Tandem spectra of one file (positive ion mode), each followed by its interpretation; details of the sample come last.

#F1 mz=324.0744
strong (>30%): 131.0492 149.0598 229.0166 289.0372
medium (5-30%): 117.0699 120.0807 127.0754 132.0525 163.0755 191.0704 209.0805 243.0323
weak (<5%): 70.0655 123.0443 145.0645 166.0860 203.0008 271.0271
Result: Peaks explained: 289.0372 C11H13O7S+, 229.0166 C9H9O5S+, 163.0755 C10H11O2+, 149.0598 C9H9O2+, 131.0492 C9H7O+, 117.0699 C9H9+. C11H18NO8S+; most likely C11H14O8S as [M+NH4]+. No structure assigned. It comes off at 59 s.
Ranked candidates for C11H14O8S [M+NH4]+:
  4-hydroxy-5-(4-hydroxy-3-sulfooxyphenyl)pentanoic acid, O=C(O)CCC(O)Cc1ccc(O)c(OS(=O)(=O)O)c1: 0.25
  4-Hydroxy-5-(3',4'-dihydroxyphenyl)-valeric acid 4'-sulfate, O=C(O)CCC(O)Cc1ccc(OS(=O)(=O)O)c(O)c1: 0.07
  4-hydroxy-5-(dihydroxyphenyl)-valeric acid-O-sulphate, O=C(CCC(O)Cc1ccc(O)c(O)c1)OS(=O)(=O)O: 0.03
  something else: 0.65

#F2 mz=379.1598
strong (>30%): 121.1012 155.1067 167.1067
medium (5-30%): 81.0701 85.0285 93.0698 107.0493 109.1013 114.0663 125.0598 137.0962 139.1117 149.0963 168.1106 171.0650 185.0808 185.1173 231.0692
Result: Fragment formulas: 167.1067 C10H15O2+, 155.1067 C9H15O2+, 121.1012 C9H13+, 109.1013 C8H13+. Best ion formula, uncertain: C16H27O10+. It comes off at 60 s.

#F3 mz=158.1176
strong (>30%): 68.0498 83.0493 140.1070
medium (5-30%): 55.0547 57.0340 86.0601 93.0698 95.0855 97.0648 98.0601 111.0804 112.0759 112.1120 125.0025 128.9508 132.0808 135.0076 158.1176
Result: Peaks explained: 140.1070 C8H14NO+, 112.1120 C7H14N+, 98.0601 C5H8NO+, 97.0648 C6H9O+, 83.0493 C5H7O+, 68.0498 C4H6N+. Ion formula C8H16NO2+; adduct and structure open. It comes off at 59 s.

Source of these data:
Organism: Homo sapiens
Mass spectrometer: Q Exactive
Study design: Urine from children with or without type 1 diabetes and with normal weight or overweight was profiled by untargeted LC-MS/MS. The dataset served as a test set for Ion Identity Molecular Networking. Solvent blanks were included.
Method: C18 RP-UHPLC, positive mode, Q Exactive
Material: urine
Data set: IIN - Seed Urine Data
MassIVE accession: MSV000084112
